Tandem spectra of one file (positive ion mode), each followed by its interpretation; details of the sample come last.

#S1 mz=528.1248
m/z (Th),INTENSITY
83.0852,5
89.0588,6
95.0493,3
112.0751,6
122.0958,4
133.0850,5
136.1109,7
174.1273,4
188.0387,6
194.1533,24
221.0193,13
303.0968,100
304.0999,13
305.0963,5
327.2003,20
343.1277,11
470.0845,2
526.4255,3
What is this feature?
Best formula C23H27N3O6S2 as [M+Na]+; not identified further. RT 641 s.
Assigned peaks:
83.0852: C6H11+
112.0751: C6H10NO+
136.1109: C9H14N+
194.1533: C12H20NO+

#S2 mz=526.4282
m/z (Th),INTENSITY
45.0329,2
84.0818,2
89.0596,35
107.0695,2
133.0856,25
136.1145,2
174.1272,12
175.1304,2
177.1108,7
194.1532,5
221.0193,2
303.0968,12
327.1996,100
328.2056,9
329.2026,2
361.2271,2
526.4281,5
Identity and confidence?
C27H60NO8+; most likely C27H56O8 as [M+NH4]+. No structure assigned. Likely class: Organooxygen compounds. Estimated probability 0.95. RT 643 s.
Possible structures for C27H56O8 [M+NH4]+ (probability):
CCCCCCCCCCCC(C)OCCOCCOCCOCCOCCOCCOCCO (in silico) (7%)
CCCCCCCCCCCCCOCCOCCOCCOCCOCCOCCOCCO (7%)
none of these (86%)
Assigned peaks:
174.1272: C12H16N+
194.1532: C12H20NO+
327.1996: C14H31O8+
526.4281: C27H60NO8+ (precursor)

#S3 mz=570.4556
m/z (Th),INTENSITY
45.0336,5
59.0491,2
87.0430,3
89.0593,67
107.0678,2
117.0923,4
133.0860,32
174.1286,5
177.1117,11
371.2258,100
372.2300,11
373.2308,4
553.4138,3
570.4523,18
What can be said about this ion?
C29H64NO9+; most likely C29H60O9 as [M+NH4]+. No structure assigned. Estimated probability 0.92. RT 643 s.
Possible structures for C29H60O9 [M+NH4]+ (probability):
CCCCCCCCCCCC(C)OCCOCCOCCOCCOCCOCCOCCOCCO (26%)
CCCCCCCCCCCCCOCCOCCOCCOCCOCCOCCOCCOCCO (14%)
CCCCCCCCCCC(CC)OCCOCCOCCOCCOCCOCCOCCOCCO (in silico) (4%)
CCCCCCC(CCCCCC)OCCOCCOCCOCCOCCOCCOCCOCCO (in silico) (3%)
none of these (53%)
Assigned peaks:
45.0336: C2H5O+
89.0593: C4H9O2+
133.0860: C6H13O3+
177.1117: C8H17O4+
371.2258: C16H35O9+
570.4523: C29H64NO9+ (precursor)

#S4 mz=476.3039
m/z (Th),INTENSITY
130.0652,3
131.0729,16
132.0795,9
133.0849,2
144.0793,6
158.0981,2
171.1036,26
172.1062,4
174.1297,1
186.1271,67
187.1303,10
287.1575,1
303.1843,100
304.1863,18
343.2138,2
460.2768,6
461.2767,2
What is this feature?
Unassigned. RT 644 s.

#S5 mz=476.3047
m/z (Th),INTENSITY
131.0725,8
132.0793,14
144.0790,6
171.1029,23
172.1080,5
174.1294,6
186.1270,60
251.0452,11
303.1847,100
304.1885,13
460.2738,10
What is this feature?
Unassigned. RT 645 s.

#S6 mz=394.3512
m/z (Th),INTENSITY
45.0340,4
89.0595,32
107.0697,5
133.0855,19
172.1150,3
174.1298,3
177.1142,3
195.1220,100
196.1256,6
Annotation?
C21H48NO5+; most likely C21H44O5 as [M+NH4]+. No structure assigned. Estimated probability 0.97. RT 645 s.
Possible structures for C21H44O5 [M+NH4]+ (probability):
2-[2-[2-(2-tridecoxyethoxy)ethoxy]ethoxy]ethanol, CCCCCCCCCCCCCOCCOCCOCCOCCO (13%)
2-[2-[2-(2-tridecan-7-yloxyethoxy)ethoxy]ethoxy]ethanol, CCCCCCC(CCCCCC)OCCOCCOCCOCCO (6%)
CCCCCCCCCCCC(C)OCCOCCOCCOCCO (in silico) (4%)
none of these (77%)
Assigned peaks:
45.0340: C2H5O+
107.0697: C4H11O3+
195.1220: C8H19O5+

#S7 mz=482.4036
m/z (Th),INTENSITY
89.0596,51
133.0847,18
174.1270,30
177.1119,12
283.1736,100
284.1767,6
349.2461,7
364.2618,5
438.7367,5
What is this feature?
Ion formula C25H56NO7+; adduct and structure open. Estimated probability 1.00. RT 646 s.
Assigned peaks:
174.1270: C12H16N+
283.1736: C12H27O7+

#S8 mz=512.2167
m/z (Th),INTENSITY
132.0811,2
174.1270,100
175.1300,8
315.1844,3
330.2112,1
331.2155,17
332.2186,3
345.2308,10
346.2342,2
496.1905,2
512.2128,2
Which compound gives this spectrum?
Unassigned. RT 650 s.

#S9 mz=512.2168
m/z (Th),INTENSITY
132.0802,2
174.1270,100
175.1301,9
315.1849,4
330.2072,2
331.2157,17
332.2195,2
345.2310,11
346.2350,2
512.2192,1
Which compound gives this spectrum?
Unknown. RT 651 s.

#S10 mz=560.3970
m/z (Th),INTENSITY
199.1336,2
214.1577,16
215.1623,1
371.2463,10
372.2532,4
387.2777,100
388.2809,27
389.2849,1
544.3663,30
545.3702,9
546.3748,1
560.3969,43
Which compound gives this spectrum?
No confident match or formula. RT 658 s.

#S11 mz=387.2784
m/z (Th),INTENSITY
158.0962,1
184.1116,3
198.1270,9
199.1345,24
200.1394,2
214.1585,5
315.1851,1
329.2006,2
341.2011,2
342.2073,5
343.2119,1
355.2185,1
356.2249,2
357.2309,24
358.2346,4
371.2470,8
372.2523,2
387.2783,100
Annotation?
Formula only (level 4): ion C27H35N2+; adduct uncertain. Co-elutes with S10, which gives this ion as a fragment: possibly formed in the source. RT 660 s.
Assigned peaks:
184.1116: C13H14N+
198.1270: C14H16N+
199.1345: C14H17N+•
214.1585: C15H20N+
315.1851: C22H23N2+ loss of C5H12
329.2006: C23H25N2+ loss of C4H10
357.2309: C25H29N2+ loss of C2H6
371.2470: C26H31N2+ loss of CH4
387.2783: C27H35N2+ (precursor)

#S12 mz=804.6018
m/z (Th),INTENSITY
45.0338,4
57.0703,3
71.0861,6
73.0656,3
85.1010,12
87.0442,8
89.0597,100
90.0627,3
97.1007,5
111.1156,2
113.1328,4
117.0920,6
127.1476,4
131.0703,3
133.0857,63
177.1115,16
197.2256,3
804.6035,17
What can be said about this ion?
C40H86NO14+; most likely C40H82O14 as [M+NH4]+. No structure assigned. Estimated probability 0.92. RT 665 s.
Possible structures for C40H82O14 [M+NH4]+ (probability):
CCCCCCCCCCCCCCOCCOCCOCCOCCOCCOCCOCCOCCOCCOCCOCCOCCOCCO (49%)
none of these (51%)
Assigned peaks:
45.0338: C2H5O+
71.0861: C5H11+
85.1010: C6H13+
87.0442: C4H7O2+
89.0597: C4H9O2+
97.1007: C7H13+
127.1476: C9H19+
133.0857: C6H13O3+
177.1115: C8H17O4+
804.6035: C40H86NO14+ (precursor)

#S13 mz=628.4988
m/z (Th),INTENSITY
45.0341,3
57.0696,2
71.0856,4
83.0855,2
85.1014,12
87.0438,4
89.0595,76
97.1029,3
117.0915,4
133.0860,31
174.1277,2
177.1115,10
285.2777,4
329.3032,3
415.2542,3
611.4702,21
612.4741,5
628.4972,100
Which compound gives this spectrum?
Level 3: related to the [M+NH4]+ ion of Polidocanol, CCCCCCCCCCCCOCCOCCOCCOCCOCCOCCOCCOCCOCCO, with +C2H4 (+28.0313 Da). Ion C32H70NO10+, neutral C32H66O10. Probably C2H4 more (chain two carbons longer, or two methyls); the site is not known. The scaffold is a hypothesis. RT 669 s.
Assigned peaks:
45.0341: C2H5O+
57.0696: C4H9+
71.0856: C5H11+
83.0855: C6H11+
85.1014: C6H13+
87.0438: C4H7O2+
89.0595: C4H9O2+
117.0915: C6H13O2+
133.0860: C6H13O3+
177.1115: C8H17O4+
285.2777: C18H37O2+
329.3032: C20H41O3+
415.2542: C18H39O10+
611.4702: C32H67O10+ loss of NH3
628.4972: C32H70NO10+ (precursor)

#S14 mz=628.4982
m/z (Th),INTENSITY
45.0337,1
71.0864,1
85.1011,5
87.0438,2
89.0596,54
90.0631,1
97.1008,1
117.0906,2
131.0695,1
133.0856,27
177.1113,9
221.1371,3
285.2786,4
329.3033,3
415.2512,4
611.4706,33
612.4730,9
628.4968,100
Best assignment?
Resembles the [M+NH4]+ spectrum of Polidocanol (CCCCCCCCCCCCOCCOCCOCCOCCOCCOCCOCCOCCOCCO, m/z 600.4681); the precursor differs by +C2H4. Formula C32H66O10, [M+NH4]+. Treat the relationship as a lead only. RT 670 s.
Assigned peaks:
45.0337: C2H5O+
85.1011: C6H13+
87.0438: C4H7O2+
89.0596: C4H9O2+
97.1008: C7H13+
117.0906: C6H13O2+
131.0695: C6H11O3+
133.0856: C6H13O3+
177.1113: C8H17O4+
221.1371: C10H21O5+
285.2786: C18H37O2+
329.3033: C20H41O3+
415.2512: C18H39O10+
611.4706: C32H67O10+ loss of NH3
628.4968: C32H70NO10+ (precursor)

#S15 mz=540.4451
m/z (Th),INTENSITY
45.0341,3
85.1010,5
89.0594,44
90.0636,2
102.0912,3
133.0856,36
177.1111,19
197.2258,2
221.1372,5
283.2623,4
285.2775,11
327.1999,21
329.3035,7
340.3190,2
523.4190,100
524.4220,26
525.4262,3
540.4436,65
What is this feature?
C28H62NO8+; most likely C28H58O8 as [M+NH4]+. No structure assigned. Estimated probability 0.94. RT 672 s.
Possible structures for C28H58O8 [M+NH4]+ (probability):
CCCCCCCCCCCCCCOCCOCCOCCOCCOCCOCCOCCO (52%)
none of these (48%)
Assigned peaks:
85.1010: C6H13+
285.2775: C18H37O2+
327.1999: C14H31O8+
523.4190: C28H59O8+ loss of NH3
540.4436: C28H62NO8+ (precursor)

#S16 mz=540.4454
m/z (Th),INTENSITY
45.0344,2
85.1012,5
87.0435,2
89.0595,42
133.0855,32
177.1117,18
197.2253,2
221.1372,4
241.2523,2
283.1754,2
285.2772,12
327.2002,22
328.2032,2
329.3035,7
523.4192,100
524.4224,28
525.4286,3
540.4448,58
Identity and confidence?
C28H62NO8+; most likely C28H58O8 as [M+NH4]+. No structure assigned. Likely class: Organooxygen compounds. Estimated probability 0.95. RT 673 s.
Possible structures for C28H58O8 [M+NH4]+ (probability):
CCCCCCCCCCCCCCOCCOCCOCCOCCOCCOCCOCCO (52%)
none of these (48%)
Assigned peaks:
85.1012: C6H13+
285.2772: C18H37O2+
327.2002: C14H31O8+
523.4192: C28H59O8+ loss of NH3
540.4448: C28H62NO8+ (precursor)

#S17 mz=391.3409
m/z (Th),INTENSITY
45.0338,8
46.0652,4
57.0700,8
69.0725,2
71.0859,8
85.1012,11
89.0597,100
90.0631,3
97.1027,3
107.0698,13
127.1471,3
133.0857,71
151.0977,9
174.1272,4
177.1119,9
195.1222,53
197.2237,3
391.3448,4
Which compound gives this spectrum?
Ion formula C22H47O5+; adduct and structure open. Estimated probability 1.00. RT 675 s.
Assigned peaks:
45.0338: C2H5O+
57.0700: C4H9+
71.0859: C5H11+
85.1012: C6H13+
107.0698: C4H11O3+
195.1222: C8H19O5+
391.3448: C22H47O5+ (precursor)

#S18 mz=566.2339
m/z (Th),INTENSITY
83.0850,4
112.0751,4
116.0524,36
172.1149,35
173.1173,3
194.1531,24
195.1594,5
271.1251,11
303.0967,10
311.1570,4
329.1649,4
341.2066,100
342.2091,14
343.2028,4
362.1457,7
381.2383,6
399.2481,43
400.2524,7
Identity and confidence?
Unassigned. RT 681 s.

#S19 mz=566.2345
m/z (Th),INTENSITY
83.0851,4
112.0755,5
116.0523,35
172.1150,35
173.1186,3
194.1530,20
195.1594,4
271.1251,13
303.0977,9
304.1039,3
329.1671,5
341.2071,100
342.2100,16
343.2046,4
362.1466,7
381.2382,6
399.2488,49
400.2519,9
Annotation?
Unknown. RT 682 s.

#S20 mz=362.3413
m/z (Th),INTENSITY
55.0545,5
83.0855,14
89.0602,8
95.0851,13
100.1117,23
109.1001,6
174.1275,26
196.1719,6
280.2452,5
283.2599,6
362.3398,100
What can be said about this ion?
C24H44NO+; most likely C24H43NO as [M+H]+. No structure assigned. Likely class: Fatty Acyls. Estimated probability 0.96. RT 691 s.
Assigned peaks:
55.0545: C4H7+
83.0855: C6H11+
95.0851: C7H11+
100.1117: C6H14N+
109.1001: C8H13+
174.1275: C12H16N+
362.3398: C24H44NO+ (precursor)

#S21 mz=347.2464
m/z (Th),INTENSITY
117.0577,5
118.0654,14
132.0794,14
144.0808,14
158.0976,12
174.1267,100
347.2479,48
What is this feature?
Ion formula C24H31N2+; adduct and structure open. Possibly formed in the source. Estimated probability 0.96. RT 696 s.
Assigned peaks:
118.0654: C8H8N+
144.0808: C10H10N+
174.1267: C12H16N+
347.2479: C24H31N2+ (precursor)

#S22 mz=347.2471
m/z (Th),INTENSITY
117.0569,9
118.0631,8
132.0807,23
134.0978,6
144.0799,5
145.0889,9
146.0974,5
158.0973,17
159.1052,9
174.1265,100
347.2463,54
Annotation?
Ion formula C24H31N2+; adduct and structure open. Possibly formed in the source. Estimated probability 0.96. RT 697 s.
Assigned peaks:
132.0807: C9H10N+
144.0799: C10H10N+
174.1265: C12H16N+
347.2463: C24H31N2+ (precursor)

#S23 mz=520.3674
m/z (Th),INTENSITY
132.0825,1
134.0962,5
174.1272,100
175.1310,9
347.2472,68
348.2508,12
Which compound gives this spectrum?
Ion formula C36H46N3+; adduct and structure open. Estimated probability 0.98. RT 697 s.
Assigned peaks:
134.0962: C9H12N+
174.1272: C12H16N+
347.2472: C24H31N2+

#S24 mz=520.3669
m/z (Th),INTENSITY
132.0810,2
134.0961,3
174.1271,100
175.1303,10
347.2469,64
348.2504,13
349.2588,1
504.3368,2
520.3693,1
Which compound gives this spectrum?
Ion formula C36H46N3+; adduct and structure open. Estimated probability 0.98. RT 698 s.
Assigned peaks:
174.1271: C12H16N+
347.2469: C24H31N2+
520.3693: C36H46N3+ (precursor)

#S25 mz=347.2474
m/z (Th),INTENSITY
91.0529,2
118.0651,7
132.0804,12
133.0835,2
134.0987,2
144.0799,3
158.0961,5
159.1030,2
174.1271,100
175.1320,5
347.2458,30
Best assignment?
Ion formula C24H31N2+; adduct and structure open. Possibly formed in the source. Estimated probability 0.96. RT 700 s.
Assigned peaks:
118.0651: C8H8N+
132.0804: C9H10N+
158.0961: C11H12N+
174.1271: C12H16N+
347.2458: C24H31N2+ (precursor)

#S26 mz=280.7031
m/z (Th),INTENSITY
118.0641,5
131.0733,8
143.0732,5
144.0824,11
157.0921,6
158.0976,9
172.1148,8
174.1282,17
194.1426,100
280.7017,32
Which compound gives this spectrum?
No confident match or formula. RT 702 s.

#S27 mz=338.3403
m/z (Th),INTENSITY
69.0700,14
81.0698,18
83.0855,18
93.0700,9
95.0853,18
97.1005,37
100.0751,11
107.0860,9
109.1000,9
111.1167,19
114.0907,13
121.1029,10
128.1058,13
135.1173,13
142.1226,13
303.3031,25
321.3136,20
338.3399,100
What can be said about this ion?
C22H44NO+; most likely C22H43NO as [M+H]+. No structure assigned. Estimated probability 0.97. RT 740 s.
Assigned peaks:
69.0700: C5H9+
81.0698: C6H9+
83.0855: C6H11+
93.0700: C7H9+
95.0853: C7H11+
97.1005: C7H13+
100.0751: C5H10NO+
107.0860: C8H11+
109.1000: C8H13+
111.1167: C8H15+
114.0907: C6H12NO+
128.1058: C7H14NO+
135.1173: C10H15+
142.1226: C8H16NO+
303.3031: C22H39+ loss of H2O + NH3
321.3136: C22H41O+ loss of NH3
338.3399: C22H44NO+ (precursor)

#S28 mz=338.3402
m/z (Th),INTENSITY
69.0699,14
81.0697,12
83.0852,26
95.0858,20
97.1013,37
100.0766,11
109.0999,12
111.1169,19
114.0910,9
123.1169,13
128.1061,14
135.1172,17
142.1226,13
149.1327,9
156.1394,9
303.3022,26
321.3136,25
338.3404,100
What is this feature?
C22H44NO+; most likely C22H43NO as [M+H]+. No structure assigned. Likely class: Fatty Acyls. Estimated probability 0.97. RT 740 s.
Assigned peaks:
69.0699: C5H9+
81.0697: C6H9+
83.0852: C6H11+
95.0858: C7H11+
97.1013: C7H13+
109.0999: C8H13+
111.1169: C8H15+
114.0910: C6H12NO+
123.1169: C9H15+
128.1061: C7H14NO+
135.1172: C10H15+
142.1226: C8H16NO+
149.1327: C11H17+
321.3136: C22H41O+ loss of NH3
338.3404: C22H44NO+ (precursor)

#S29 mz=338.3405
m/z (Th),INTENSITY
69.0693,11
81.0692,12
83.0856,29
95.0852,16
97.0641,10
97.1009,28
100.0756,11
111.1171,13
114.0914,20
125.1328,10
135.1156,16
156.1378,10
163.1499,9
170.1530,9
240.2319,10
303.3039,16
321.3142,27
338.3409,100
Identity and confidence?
C22H43NO, seen as [M+H]+: FA 22:1 amide. RT 741 s.
Assigned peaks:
69.0693: C5H9+
81.0692: C6H9+
83.0856: C6H11+
95.0852: C7H11+
97.0641: C6H9O+
97.1009: C7H13+
100.0756: C5H10NO+
111.1171: C8H15+
114.0914: C6H12NO+
125.1328: C9H17+
135.1156: C10H15+
156.1378: C9H18NO+
170.1530: C10H20NO+
240.2319: C15H30NO+ loss of C7H14
303.3039: C22H39+ loss of H2O + NH3
321.3142: C22H41O+ loss of NH3
338.3409: C22H44NO+ (precursor)

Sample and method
Instrument: ESI-qQTOF Impact II
Preparation in this study: Ethyl acetate extraction of 7-day cultures in A1 medium, resuspended in DMSO; BEH C18 UPLC, Bruker Impact II qTOF, positive mode, data-dependent MS/MS.
Medium: A1 medium
Run type: medium control
Extract: ethyl acetate crude extract
Method: positive mode UPLC-MS/MS
Data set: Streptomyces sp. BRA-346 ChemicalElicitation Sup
